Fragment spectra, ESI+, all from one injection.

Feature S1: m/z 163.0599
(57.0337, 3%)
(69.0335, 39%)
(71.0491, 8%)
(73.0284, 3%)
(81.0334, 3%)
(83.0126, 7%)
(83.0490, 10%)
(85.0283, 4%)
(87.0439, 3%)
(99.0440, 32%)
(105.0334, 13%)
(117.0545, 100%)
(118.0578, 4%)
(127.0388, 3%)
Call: Ion formula C6H11O5+; adduct and structure open. (p = 0.99). Retention 2 s.
Peaks:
- m/z 69.0335 C4H5O+ (loss of C2H6O4)
- m/z 71.0491 C4H7O+ (loss of C2H4O4)
- m/z 83.0126 C4H3O2+ (loss of C2H8O3)
- m/z 83.0490 C5H7O+ (loss of CH4O4)
- m/z 85.0283 C4H5O2+ (loss of C2H6O3)
- m/z 99.0440 C5H7O2+ (loss of CH2O2 + H2O)
- m/z 117.0545 C5H9O3+ (loss of CH2O2)

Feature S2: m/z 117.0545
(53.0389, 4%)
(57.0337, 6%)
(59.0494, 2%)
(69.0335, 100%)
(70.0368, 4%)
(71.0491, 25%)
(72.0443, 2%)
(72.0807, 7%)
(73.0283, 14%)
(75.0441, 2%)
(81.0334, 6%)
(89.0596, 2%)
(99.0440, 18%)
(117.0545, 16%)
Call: Ion formula C5H9O3+; adduct and structure open. (p = 1.00). Retention 3 s.
Peaks:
- m/z 57.0337 C3H5O+ (loss of C2H4O2)
- m/z 69.0335 C4H5O+ (loss of CH4O2)
- m/z 71.0491 C4H7O+ (loss of CH2O2)
- m/z 73.0283 C3H5O2+ (loss of C2H4O)
- m/z 81.0334 C5H5O+ (loss of 2 H2O)
- m/z 99.0440 C5H7O2+ (loss of H2O)
- m/z 117.0545 C5H9O3+ precursor

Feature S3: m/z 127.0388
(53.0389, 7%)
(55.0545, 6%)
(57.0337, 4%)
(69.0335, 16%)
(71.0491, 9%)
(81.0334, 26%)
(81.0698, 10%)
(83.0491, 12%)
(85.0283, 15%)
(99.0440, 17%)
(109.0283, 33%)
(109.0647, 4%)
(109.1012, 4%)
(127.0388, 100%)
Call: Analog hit: 3,4-dihydroxyphenylglycol | OCC(O)c1ccc(O)c(O)c1 | [M+H-H2O]+ | delta -26.0157 | -C2H2. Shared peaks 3, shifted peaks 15. Ion formula C6H7O3+. Treat the relationship as a lead only. Retention 3 s.
Peaks:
- m/z 53.0389 C4H5+ (loss of C2H2O3)
- m/z 55.0545 C4H7+ (loss of C2O3)
- m/z 57.0337 C3H5O+ (loss of C3H2O2)
- m/z 69.0335 C4H5O+ (loss of C2H2O2)
- m/z 71.0491 C4H7O+ (loss of C2O2)
- m/z 81.0334 C5H5O+ (loss of CH2O2)
- m/z 83.0491 C5H7O+ (loss of CO2)
- m/z 85.0283 C4H5O2+ (loss of C2H2O)
- m/z 99.0440 C5H7O2+ (loss of CO)
- m/z 109.0283 C6H5O2+ (loss of H2O)
- m/z 127.0388 C6H7O3+ precursor

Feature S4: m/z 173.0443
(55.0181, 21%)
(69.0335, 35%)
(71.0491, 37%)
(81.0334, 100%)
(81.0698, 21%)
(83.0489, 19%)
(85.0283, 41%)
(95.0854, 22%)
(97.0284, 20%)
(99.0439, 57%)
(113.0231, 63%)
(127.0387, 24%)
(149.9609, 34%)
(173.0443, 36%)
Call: Tentative composition C7H9O5+. (p = 0.87). Retention 5 s.
Peaks:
- m/z 55.0181 C3H3O+
- m/z 69.0335 C4H5O+
- m/z 71.0491 C4H7O+
- m/z 81.0334 C5H5O+ (loss of C2H4O4)
- m/z 83.0489 C5H7O+ (loss of C2H2O4)
- m/z 85.0283 C4H5O2+ (loss of C3H4O3)
- m/z 97.0284 C5H5O2+ (loss of C2H4O3)
- m/z 99.0439 C5H7O2+ (loss of C2H2O3)
- m/z 113.0231 C5H5O3+ (loss of C2H4O2)
- m/z 127.0387 C6H7O3+ (loss of CH2O2)
- m/z 173.0443 C7H9O5+ precursor

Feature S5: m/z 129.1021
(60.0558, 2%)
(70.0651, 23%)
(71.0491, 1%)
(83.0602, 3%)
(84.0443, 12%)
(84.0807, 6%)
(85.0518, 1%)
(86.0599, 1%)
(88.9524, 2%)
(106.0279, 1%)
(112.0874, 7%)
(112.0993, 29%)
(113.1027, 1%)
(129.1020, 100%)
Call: Ion formula C6H13N2O+; adduct and structure open. (p = 1.00). Retention 15 s.
Peaks:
- m/z 70.0651 C4H8N+ (loss of C2H5NO)
- m/z 71.0491 C4H7O+ (loss of C2H6N2)
- m/z 83.0602 C4H7N2+ (loss of C2H6O)
- m/z 84.0443 C4H6NO+ (loss of C2H7N)
- m/z 84.0807 C5H10N+ (loss of CH3NO)
- m/z 129.1020 C6H13N2O+ precursor

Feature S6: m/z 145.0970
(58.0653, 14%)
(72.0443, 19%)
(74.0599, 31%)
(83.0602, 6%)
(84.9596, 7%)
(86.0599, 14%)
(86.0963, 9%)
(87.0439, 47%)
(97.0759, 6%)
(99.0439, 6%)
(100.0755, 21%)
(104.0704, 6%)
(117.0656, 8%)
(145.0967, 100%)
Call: Ion formula C6H13N2O2+; adduct and structure open. (p = 0.95). Retention 18 s.
Peaks:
- m/z 58.0653 C3H8N+ (loss of C3H5NO2)
- m/z 72.0443 C3H6NO+ (loss of C3H7NO)
- m/z 74.0599 C3H8NO+ (loss of C3H5NO)
- m/z 83.0602 C4H7N2+ (loss of C2H6O2)
- m/z 86.0599 C4H8NO+ (loss of C2H5NO)
- m/z 86.0963 C5H12N+ (loss of CHNO2)
- m/z 87.0439 C4H7O2+ (loss of C2H6N2)
- m/z 97.0759 C5H9N2+ (loss of CH4O2)
- m/z 99.0439 C5H7O2+ (loss of CH6N2)
- m/z 100.0755 C5H10NO+ (loss of CH3NO)
- m/z 104.0704 C4H10NO2+ (loss of C2H3N)
- m/z 117.0656 C4H9N2O2+ (loss of C2H4)
- m/z 145.0967 C6H13N2O2+ precursor

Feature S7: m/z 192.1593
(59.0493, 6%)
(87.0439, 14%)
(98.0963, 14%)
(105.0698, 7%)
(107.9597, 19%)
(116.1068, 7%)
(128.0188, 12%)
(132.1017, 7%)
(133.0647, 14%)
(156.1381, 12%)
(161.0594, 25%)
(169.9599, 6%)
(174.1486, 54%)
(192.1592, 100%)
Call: C9H22NO3+; most likely C9H21NO3 as [M+H]+. No structure assigned. (p = 0.93). Retention 22 s.
Possible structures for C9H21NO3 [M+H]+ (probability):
- Triisopropanolamine, CC(O)CN(CC(C)O)CC(C)O, p=25%
- 1-[2-hydroxypropan-2-yl(1-hydroxypropyl)amino]propan-1-ol, CCC(O)N(C(O)CC)C(C)(C)O, p=4%
- not listed, p=71%
Peaks:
- m/z 59.0493 C3H7O+
- m/z 87.0439 C4H7O2+
- m/z 98.0963 C6H12N+ (loss of C3H10O3)
- m/z 105.0698 C8H9+ (loss of CH13NO3)
- m/z 116.1068 C6H14NO+ (loss of C3H8O2)
- m/z 132.1017 C6H14NO2+ (loss of C3H8O)
- m/z 156.1381 C9H18NO+ (loss of 2 H2O)
- m/z 174.1486 C9H20NO2+ (loss of H2O)
- m/z 192.1592 C9H22NO3+ precursor

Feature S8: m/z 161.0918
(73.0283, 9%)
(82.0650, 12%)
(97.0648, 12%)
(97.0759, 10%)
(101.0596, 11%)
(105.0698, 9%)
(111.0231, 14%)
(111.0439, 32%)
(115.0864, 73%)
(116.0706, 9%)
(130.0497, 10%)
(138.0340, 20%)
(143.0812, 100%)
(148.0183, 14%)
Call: C6H13N2O3+; most likely C6H12N2O3 as [M+H]+. No structure assigned. (p = 0.98). Retention 24 s.
Peaks:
- m/z 73.0283 C3H5O2+ (loss of C3H8N2O)
- m/z 82.0650 C5H8N+ (loss of CH5NO3)
- m/z 97.0759 C5H9N2+ (loss of CH2O2 + H2O)
- m/z 101.0596 C5H9O2+ (loss of CH4N2O)
- m/z 115.0864 C5H11N2O+ (loss of CH2O2)
- m/z 116.0706 C5H10NO2+ (loss of CH3NO)
- m/z 130.0497 C5H8NO3+ (loss of CH5N)
- m/z 143.0812 C6H11N2O2+ (loss of H2O)

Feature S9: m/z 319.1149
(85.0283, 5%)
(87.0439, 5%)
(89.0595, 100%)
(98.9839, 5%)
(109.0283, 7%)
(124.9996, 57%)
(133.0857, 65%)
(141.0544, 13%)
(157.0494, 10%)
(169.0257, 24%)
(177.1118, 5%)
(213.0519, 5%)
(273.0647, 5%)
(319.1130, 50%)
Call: C10H24O9P+; most likely C10H23O9P as [M+H]+. No structure assigned. (p = 0.95). Retention 29 s.
Possible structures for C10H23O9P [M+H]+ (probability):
- O=P(O)(O)OCCOCCOCCOCCOCCO (in silico), p=22%
- not listed, p=78%
Peaks:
- m/z 85.0283 C4H5O2+
- m/z 87.0439 C4H7O2+
- m/z 89.0595 C4H9O2+
- m/z 98.9839 H4O4P+
- m/z 109.0283 C6H5O2+
- m/z 124.9996 C2H6O4P+
- m/z 133.0857 C6H13O3+
- m/z 141.0544 C7H9O3+
- m/z 157.0494 C7H9O4+
- m/z 169.0257 C4H10O5P+
- m/z 177.1118 C8H17O4+
- m/z 213.0519 C6H14O6P+
- m/z 319.1130 C10H24O9P+ precursor

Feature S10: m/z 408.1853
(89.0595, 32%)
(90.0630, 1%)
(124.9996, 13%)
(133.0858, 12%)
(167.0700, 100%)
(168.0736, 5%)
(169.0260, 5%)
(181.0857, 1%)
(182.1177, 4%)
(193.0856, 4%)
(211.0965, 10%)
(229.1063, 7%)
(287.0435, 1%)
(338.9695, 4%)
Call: C17H30NO10+; most likely C17H26O10 as [M+NH4]+. No structure assigned. (p = 0.95). Retention 40 s.
Possible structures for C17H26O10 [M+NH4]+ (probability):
- COc1cc(CC(O)CO)cc(OC)c1OC1OC(CO)C(O)C(O)C1O, p=52%
- Todatriol glucoside, COc1cc(CC(O)COC2OC(CO)C(O)C(O)C2O)cc(O)c1OC, p=10%
- COc1cc(CC(O)COC2OC(CO)C(O)C(O)C2O)cc(OC)c1O, p=6%
- not listed, p=32%
Peaks:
- m/z 89.0595 C4H9O2+
- m/z 133.0858 C6H13O3+
- m/z 167.0700 C9H11O3+
- m/z 182.1177 C10H16NO2+
- m/z 211.0965 C11H15O4+
- m/z 229.1063 C11H17O5+

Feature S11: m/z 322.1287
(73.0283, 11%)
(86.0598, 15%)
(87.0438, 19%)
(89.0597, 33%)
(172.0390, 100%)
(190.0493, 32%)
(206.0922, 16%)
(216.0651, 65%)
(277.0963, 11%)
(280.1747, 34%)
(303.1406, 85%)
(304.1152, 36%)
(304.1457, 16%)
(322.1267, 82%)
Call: C16H20NO6+; most likely C16H19NO6 as [M+H]+. No structure assigned. (p = 0.93). Retention 41 s.
Peaks:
- m/z 73.0283 C3H5O2+
- m/z 86.0598 C4H8NO+
- m/z 87.0438 C4H7O2+
- m/z 89.0597 C4H9O2+
- m/z 172.0390 C10H6NO2+
- m/z 190.0493 C10H8NO3+
- m/z 216.0651 C12H10NO3+
- m/z 322.1267 C16H20NO6+ precursor

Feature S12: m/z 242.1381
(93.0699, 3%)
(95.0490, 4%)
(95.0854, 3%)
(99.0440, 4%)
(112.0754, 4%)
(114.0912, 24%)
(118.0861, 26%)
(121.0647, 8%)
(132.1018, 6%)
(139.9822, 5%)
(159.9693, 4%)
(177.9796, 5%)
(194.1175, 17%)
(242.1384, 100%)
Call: C12H20NO4+; most likely C12H19NO4 as [M+H]+. No structure assigned. (p = 0.76). Retention 74 s.
Peaks:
- m/z 93.0699 C7H9+
- m/z 95.0490 C6H7O+
- m/z 95.0854 C7H11+
- m/z 99.0440 C5H7O2+
- m/z 112.0754 C6H10NO+
- m/z 114.0912 C6H12NO+
- m/z 118.0861 C5H12NO2+
- m/z 121.0647 C8H9O+
- m/z 132.1018 C6H14NO2+
- m/z 194.1175 C11H16NO2+ (loss of CH4O2)
- m/z 242.1384 C12H20NO4+ precursor

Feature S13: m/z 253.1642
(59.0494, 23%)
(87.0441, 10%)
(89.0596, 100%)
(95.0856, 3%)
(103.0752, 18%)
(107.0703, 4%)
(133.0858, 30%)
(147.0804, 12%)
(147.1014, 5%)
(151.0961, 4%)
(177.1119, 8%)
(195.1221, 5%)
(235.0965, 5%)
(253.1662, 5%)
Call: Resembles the [M+H]+ spectrum of Tetraethyleneglycol monobutyl ether (CCCCOCCOCCOCCOCCO, m/z 251.1853); the precursor differs by +O -CH2. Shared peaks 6, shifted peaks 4. That gives C11H24O6 ([M+H]+). The scaffold is a hypothesis. Retention 97 s.
Peaks:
- m/z 59.0494 C3H7O+
- m/z 87.0441 C4H7O2+
- m/z 89.0596 C4H9O2+
- m/z 103.0752 C5H11O2+
- m/z 107.0703 C4H11O3+
- m/z 133.0858 C6H13O3+
- m/z 147.1014 C7H15O3+
- m/z 151.0961 C6H15O4+
- m/z 177.1119 C8H17O4+ (loss of C3H8O2)
- m/z 195.1221 C8H19O5+ (loss of C3H6O)
- m/z 253.1662 C11H25O6+ precursor

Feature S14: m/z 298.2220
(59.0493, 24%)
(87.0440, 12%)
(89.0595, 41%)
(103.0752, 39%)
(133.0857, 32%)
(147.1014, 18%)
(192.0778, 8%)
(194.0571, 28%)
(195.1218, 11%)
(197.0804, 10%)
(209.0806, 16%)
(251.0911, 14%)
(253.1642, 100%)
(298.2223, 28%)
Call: C13H32NO6+; most likely C13H28O6 as [M+NH4]+. No structure assigned. (p = 0.93). Retention 135 s.
Peaks:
- m/z 59.0493 C3H7O+
- m/z 87.0440 C4H7O2+
- m/z 89.0595 C4H9O2+
- m/z 103.0752 C5H11O2+
- m/z 133.0857 C6H13O3+
- m/z 147.1014 C7H15O3+
- m/z 195.1218 C8H19O5+
- m/z 253.1642 C11H25O6+ (loss of C2H7N)
- m/z 298.2223 C13H32NO6+ precursor

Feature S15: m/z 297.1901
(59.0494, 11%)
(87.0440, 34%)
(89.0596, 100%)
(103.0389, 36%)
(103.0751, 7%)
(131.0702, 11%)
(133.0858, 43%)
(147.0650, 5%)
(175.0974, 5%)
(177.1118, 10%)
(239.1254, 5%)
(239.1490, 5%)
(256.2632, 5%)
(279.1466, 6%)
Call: C13H29O7+; most likely C13H28O7 as [M+H]+. No structure assigned. (p = 0.93). Retention 148 s.
Possible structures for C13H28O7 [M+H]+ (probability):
- hexaethylene glycol monomethyl ether, COCCOCCOCCOCCOCCOCCO, p=19%
- CC(CO)OCCOCCOCCOCCOCCO (in silico), p=11%
- OCCCOCCOCCOCCOCCOCCO, p=10%
- CC(O)COCCOCCOCCOCCOCCO, p=9%
- not listed, p=51%
Peaks:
- m/z 59.0494 C3H7O+
- m/z 87.0440 C4H7O2+
- m/z 89.0596 C4H9O2+
- m/z 103.0389 C4H7O3+
- m/z 103.0751 C5H11O2+
- m/z 131.0702 C6H11O3+
- m/z 133.0858 C6H13O3+
- m/z 147.0650 C6H11O4+
- m/z 177.1118 C8H17O4+
- m/z 239.1490 C10H23O6+ (loss of C3H6O)

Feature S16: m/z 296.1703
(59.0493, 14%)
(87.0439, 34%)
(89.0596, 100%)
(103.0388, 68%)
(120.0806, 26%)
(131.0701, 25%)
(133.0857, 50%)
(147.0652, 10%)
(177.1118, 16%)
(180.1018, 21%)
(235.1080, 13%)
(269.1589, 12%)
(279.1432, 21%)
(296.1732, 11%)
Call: Ion formula C12H26NO7+; adduct and structure open. (p = 0.96). Retention 149 s.
Peaks:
- m/z 59.0493 C3H7O+
- m/z 87.0439 C4H7O2+
- m/z 89.0596 C4H9O2+
- m/z 103.0388 C4H7O3+
- m/z 131.0701 C6H11O3+
- m/z 133.0857 C6H13O3+
- m/z 147.0652 C6H11O4+
- m/z 177.1118 C8H17O4+
- m/z 180.1018 C10H14NO2+
- m/z 269.1589 C11H25O7+ (loss of HCN)
- m/z 279.1432 C12H23O7+ (loss of NH3)
- m/z 296.1732 C12H26NO7+ precursor

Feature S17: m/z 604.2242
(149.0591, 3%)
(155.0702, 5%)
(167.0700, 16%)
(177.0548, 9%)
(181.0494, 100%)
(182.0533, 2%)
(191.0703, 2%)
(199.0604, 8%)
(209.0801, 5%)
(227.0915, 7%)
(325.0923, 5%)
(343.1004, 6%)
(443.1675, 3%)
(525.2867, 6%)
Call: C26H38NO15+; most likely C26H34O15 as [M+NH4]+. No structure assigned. (p = 0.99). Retention 158 s.
Possible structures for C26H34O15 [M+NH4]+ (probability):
- COc1cc(C(=O)OCC2OC(OC(CO)C(O)c3cc(OC)c(O)c(OC)c3)C(O)C(O)C2O)cc(OC)c1O, p=45%
- COc1cc(C(=O)OCC2OC(Oc3c(OC)cc(C(O)C(O)CO)cc3OC)C(O)C(O)C2O)cc(OC)c1O (in silico), p=10%
- not listed, p=45%
Peaks:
- m/z 155.0702 C8H11O3+
- m/z 167.0700 C9H11O3+
- m/z 177.0548 C10H9O3+
- m/z 181.0494 C9H9O4+
- m/z 199.0604 C9H11O5+
- m/z 209.0801 C11H13O4+
- m/z 227.0915 C11H15O5+
- m/z 325.0923 C15H17O8+

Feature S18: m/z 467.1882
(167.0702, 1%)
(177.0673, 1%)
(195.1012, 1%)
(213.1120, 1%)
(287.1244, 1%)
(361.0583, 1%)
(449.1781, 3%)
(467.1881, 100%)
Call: C21H32NaO10+; most likely C21H32O10 as [M+Na]+. No structure assigned. (p = 0.94). Retention 162 s.
Peaks:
- m/z 167.0702 C9H11O3+
- m/z 195.1012 C11H15O3+
- m/z 213.1120 C11H17O4+
- m/z 287.1244 C15H20NaO4+
- m/z 449.1781 C21H30NaO9+ (loss of H2O)
- m/z 467.1881 C21H32NaO10+ precursor

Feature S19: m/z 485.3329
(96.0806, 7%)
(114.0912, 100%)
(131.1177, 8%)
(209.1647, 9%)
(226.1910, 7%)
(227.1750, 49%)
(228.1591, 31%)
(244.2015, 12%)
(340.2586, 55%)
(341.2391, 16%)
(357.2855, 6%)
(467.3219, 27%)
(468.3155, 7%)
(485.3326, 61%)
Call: C24H45N4O6+; most likely C24H44N4O6 as [M+H]+. No structure assigned. (p = 0.91). Retention 185 s.
Peaks:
- m/z 96.0806 C6H10N+
- m/z 114.0912 C6H12NO+
- m/z 131.1177 C6H15N2O+
- m/z 209.1647 C12H21N2O+
- m/z 226.1910 C12H24N3O+
- m/z 227.1750 C12H23N2O2+
- m/z 228.1591 C12H22NO3+
- m/z 244.2015 C12H26N3O2+
- m/z 340.2586 C18H34N3O3+
- m/z 341.2391 C13H33N4O6+
- m/z 357.2855 C18H37N4O3+
- m/z 467.3219 C24H43N4O5+ (loss of H2O)
- m/z 485.3326 C24H45N4O6+ precursor

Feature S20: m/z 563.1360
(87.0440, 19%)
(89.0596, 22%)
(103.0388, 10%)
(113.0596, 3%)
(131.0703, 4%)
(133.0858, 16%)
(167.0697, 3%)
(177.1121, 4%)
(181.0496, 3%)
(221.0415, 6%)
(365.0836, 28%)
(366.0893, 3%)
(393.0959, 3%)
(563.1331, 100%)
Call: C24H28NaO14+; most likely C24H28O14 as [M+Na]+. No structure assigned. (p = 0.97). Retention 185 s.
Possible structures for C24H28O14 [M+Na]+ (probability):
- COc1cc(C(=O)OCC2OC(Oc3c(OC)cc(C(=O)O)cc3OC)C(O)C(O)C2O)cc(OC)c1O, p=50%
- COc1cc(C(=O)OCC2OC(OC(=O)c3cc(OC)c(O)c(OC)c3)C(O)C(O)C2O)cc(OC)c1O, p=11%
- not listed, p=39%
Peaks:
- m/z 87.0440 C4H7O2+
- m/z 89.0596 C4H9O2+
- m/z 103.0388 C4H7O3+
- m/z 113.0596 C6H9O2+
- m/z 131.0703 C6H11O3+
- m/z 133.0858 C6H13O3+
- m/z 167.0697 C9H11O3+
- m/z 177.1121 C8H17O4+
- m/z 181.0496 C9H9O4+
- m/z 221.0415 C9H10NaO5+
- m/z 365.0836 C15H18NaO9+
- m/z 393.0959 C22H17O7+
- m/z 563.1331 C24H28NaO14+ precursor

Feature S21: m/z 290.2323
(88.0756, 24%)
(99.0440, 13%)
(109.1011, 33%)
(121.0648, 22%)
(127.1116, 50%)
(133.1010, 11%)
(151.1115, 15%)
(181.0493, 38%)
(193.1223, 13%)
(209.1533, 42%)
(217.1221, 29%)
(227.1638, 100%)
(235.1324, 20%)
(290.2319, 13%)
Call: Ion formula C15H32NO4+; adduct and structure open. (p = 0.96). Retention 194 s.
Peaks:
- m/z 99.0440 C5H7O2+
- m/z 109.1011 C8H13+
- m/z 121.0648 C8H9O+
- m/z 127.1116 C8H15O+
- m/z 133.1010 C10H13+
- m/z 151.1115 C10H15O+
- m/z 209.1533 C13H21O2+ (loss of C2H11NO2)
- m/z 227.1638 C13H23O3+ (loss of C2H9NO)
- m/z 290.2319 C15H32NO4+ precursor

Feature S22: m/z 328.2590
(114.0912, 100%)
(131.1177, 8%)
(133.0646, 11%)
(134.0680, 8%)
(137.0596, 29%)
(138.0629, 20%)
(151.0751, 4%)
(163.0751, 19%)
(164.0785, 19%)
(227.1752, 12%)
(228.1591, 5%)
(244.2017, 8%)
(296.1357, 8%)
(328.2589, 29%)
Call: C17H34N3O3+; most likely C17H33N3O3 as [M+H]+. No structure assigned. (p = 0.75). Retention 199 s.
Peaks:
- m/z 114.0912 C6H12NO+
- m/z 131.1177 C6H15N2O+
- m/z 133.0646 C9H9O+
- m/z 137.0596 C8H9O2+
- m/z 151.0751 C9H11O2+
- m/z 163.0751 C10H11O2+
- m/z 227.1752 C12H23N2O2+
- m/z 228.1591 C12H22NO3+
- m/z 244.2017 C12H26N3O2+ (loss of C5H8O)
- m/z 328.2589 C17H34N3O3+ precursor

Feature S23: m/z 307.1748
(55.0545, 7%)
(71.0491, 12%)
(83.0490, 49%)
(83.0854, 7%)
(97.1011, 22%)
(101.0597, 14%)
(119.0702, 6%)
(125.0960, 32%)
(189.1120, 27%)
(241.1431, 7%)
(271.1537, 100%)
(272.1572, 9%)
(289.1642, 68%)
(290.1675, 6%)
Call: C14H27O7+; most likely C14H26O7 as [M+H]+. No structure assigned. (p = 0.99). Retention 200 s.
Possible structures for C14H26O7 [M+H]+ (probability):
- O=C(O)CCCCCCCC(=O)OCC(CO)(CO)CO (in silico), p=12%
- not listed, p=88%
Peaks:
- m/z 55.0545 C4H7+
- m/z 71.0491 C4H7O+
- m/z 83.0490 C5H7O+
- m/z 83.0854 C6H11+
- m/z 97.1011 C7H13+
- m/z 101.0597 C5H9O2+
- m/z 119.0702 C5H11O3+
- m/z 125.0960 C8H13O+
- m/z 189.1120 C9H17O4+
- m/z 241.1431 C13H21O4+ (loss of CH6O3)
- m/z 271.1537 C14H23O5+ (loss of 2 H2O)
- m/z 289.1642 C14H25O6+ (loss of H2O)

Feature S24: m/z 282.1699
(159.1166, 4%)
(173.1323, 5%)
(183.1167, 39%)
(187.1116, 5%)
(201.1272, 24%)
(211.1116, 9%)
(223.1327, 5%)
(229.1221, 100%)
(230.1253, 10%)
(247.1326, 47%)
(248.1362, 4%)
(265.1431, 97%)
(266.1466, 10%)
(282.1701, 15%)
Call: C15H24NO4+; most likely C15H20O4 as [M+NH4]+. No structure assigned. Class: Prenol lipids. (p = 0.98). Retention 226 s.
Peaks:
- m/z 159.1166 C12H15+
- m/z 173.1323 C13H17+
- m/z 183.1167 C14H15+ (loss of CH9NO4)
- m/z 187.1116 C13H15O+ (loss of C2H9NO3)
- m/z 201.1272 C14H17O+ (loss of CH7NO3)
- m/z 211.1116 C15H15O+ (loss of H9NO3)
- m/z 223.1327 C13H19O3+ (loss of C2H5NO)
- m/z 229.1221 C15H17O2+ (loss of 2 H2O + NH3)
- m/z 247.1326 C15H19O3+ (loss of H2O + NH3)
- m/z 265.1431 C15H21O4+ (loss of NH3)
- m/z 282.1701 C15H24NO4+ precursor

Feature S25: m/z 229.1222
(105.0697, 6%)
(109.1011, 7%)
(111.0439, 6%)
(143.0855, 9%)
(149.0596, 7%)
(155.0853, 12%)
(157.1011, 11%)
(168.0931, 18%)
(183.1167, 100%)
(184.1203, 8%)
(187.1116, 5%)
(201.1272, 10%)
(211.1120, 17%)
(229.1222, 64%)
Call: Ion formula C15H17O2+; adduct and structure open. (p = 1.00) May be an in-source fragment of S24. Retention 229 s.
Peaks:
- m/z 105.0697 C8H9+
- m/z 109.1011 C8H13+
- m/z 111.0439 C6H7O2+
- m/z 143.0855 C11H11+ (loss of C4H6O2)
- m/z 149.0596 C9H9O2+ (loss of C6H8)
- m/z 155.0853 C12H11+ (loss of C3H6O2)
- m/z 157.1011 C12H13+ (loss of C3H4O2)
- m/z 168.0931 C13H12+•
- m/z 183.1167 C14H15+ (loss of CH2O2)
- m/z 187.1116 C13H15O+ (loss of C2H2O)
- m/z 201.1272 C14H17O+ (loss of CO)
- m/z 211.1120 C15H15O+ (loss of H2O)
- m/z 229.1222 C15H17O2+ precursor

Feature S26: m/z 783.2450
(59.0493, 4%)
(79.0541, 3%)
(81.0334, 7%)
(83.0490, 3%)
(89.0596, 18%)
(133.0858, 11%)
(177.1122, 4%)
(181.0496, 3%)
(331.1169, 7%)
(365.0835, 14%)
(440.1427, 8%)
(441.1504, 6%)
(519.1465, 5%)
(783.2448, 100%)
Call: C37H44NaO17+; most likely C37H44O17 as [M+Na]+. No structure assigned. Class: Lignan glycosides. (p = 0.92). Retention 242 s.
Possible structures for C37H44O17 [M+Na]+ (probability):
- COc1cc(C(=O)OCC2OC(Oc3c(OC)cc(C4OCC5C(c6cc(OC)c(O)c(OC)c6)OCC45)cc3OC)C(O)C(O)C2O)cc(OC)c1O (in silico), p=18%
- not listed, p=82%
Peaks:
- m/z 59.0493 C3H7O+
- m/z 79.0541 C6H7+
- m/z 81.0334 C5H5O+
- m/z 83.0490 C5H7O+
- m/z 89.0596 C4H9O2+
- m/z 133.0858 C6H13O3+
- m/z 177.1122 C8H17O4+
- m/z 181.0496 C9H9O4+
- m/z 331.1169 C18H19O6+
- m/z 365.0835 C15H18NaO9+
- m/z 440.1427 C22H25NaO8+•
- m/z 441.1504 C22H26NaO8+
- m/z 519.1465 C23H28NaO12+
- m/z 783.2448 C37H44NaO17+ precursor

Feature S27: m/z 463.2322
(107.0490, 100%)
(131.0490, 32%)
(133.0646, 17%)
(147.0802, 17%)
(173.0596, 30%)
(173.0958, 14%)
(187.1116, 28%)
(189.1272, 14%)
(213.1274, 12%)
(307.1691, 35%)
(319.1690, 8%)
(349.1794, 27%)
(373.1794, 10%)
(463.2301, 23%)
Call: C25H35O8+; most likely C25H34O8 as [M+H]+. No structure assigned. (p = 0.96). Retention 243 s.
Possible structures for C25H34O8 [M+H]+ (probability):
- OCC1OC(OC(CCCCc2ccc(O)cc2)CCc2ccc(O)cc2)C(O)C(O)C1O, p=10%
- not listed, p=90%
Peaks:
- m/z 107.0490 C7H7O+
- m/z 131.0490 C9H7O+
- m/z 133.0646 C9H9O+
- m/z 147.0802 C10H11O+
- m/z 173.0596 C11H9O2+
- m/z 173.0958 C12H13O+
- m/z 187.1116 C13H15O+
- m/z 189.1272 C13H17O+
- m/z 213.1274 C15H17O+
- m/z 319.1690 C22H23O2+
- m/z 349.1794 C23H25O3+
- m/z 373.1794 C25H25O3+ (loss of H10O5)
- m/z 463.2301 C25H35O8+ precursor

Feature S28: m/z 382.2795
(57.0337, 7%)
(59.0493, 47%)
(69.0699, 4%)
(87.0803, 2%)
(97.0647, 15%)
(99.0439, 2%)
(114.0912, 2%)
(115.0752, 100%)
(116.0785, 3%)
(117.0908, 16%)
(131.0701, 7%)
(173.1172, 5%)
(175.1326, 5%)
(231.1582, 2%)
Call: C18H40NO7+; most likely C18H36O7 as [M+NH4]+. No structure assigned. (p = 0.96). Retention 251 s.
Peaks:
- m/z 57.0337 C3H5O+
- m/z 59.0493 C3H7O+
- m/z 97.0647 C6H9O+
- m/z 115.0752 C6H11O2+
- m/z 117.0908 C6H13O2+
- m/z 131.0701 C6H11O3+
- m/z 173.1172 C9H17O3+
- m/z 175.1326 C9H19O3+

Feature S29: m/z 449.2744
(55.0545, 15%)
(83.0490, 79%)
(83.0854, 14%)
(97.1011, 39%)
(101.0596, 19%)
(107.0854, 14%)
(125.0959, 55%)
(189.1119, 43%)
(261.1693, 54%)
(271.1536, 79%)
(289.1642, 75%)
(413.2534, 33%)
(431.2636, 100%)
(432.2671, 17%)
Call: Tentative composition C22H41O9+. (p = 0.59). Retention 266 s.
Peaks:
- m/z 55.0545 C4H7+
- m/z 83.0490 C5H7O+
- m/z 83.0854 C6H11+
- m/z 97.1011 C7H13+
- m/z 101.0596 C5H9O2+
- m/z 107.0854 C8H11+
- m/z 125.0959 C8H13O+
- m/z 189.1119 C9H17O4+
- m/z 261.1693 C13H25O5+
- m/z 271.1536 C14H23O5+
- m/z 289.1642 C14H25O6+
- m/z 413.2534 C22H37O7+ (loss of 2 H2O)
- m/z 431.2636 C22H39O8+ (loss of H2O)

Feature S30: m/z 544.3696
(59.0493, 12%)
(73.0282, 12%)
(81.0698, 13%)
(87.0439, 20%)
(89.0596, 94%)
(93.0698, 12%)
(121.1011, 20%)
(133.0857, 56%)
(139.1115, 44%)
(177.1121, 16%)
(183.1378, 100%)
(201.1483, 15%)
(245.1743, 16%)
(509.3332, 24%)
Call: C25H54NO11+; most likely C25H50O11 as [M+NH4]+. No structure assigned. (p = 0.97). Retention 268 s.
Peaks:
- m/z 59.0493 C3H7O+
- m/z 73.0282 C3H5O2+
- m/z 81.0698 C6H9+
- m/z 87.0439 C4H7O2+
- m/z 89.0596 C4H9O2+
- m/z 93.0698 C7H9+
- m/z 121.1011 C9H13+
- m/z 133.0857 C6H13O3+
- m/z 139.1115 C9H15O+
- m/z 177.1121 C8H17O4+
- m/z 183.1378 C11H19O2+
- m/z 201.1483 C11H21O3+
- m/z 245.1743 C13H25O4+

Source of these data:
Source given for the study: built environment
Instrument: Q Exactive
Study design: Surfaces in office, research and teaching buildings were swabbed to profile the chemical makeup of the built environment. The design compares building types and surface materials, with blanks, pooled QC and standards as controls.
Sample metadata: surface location: floor_addIfOfficeOrLab; setting: office building; extract: 50% ethanol; method: C18 positive ESI Q Exactive Plus; material: linoleum surface swab
Study: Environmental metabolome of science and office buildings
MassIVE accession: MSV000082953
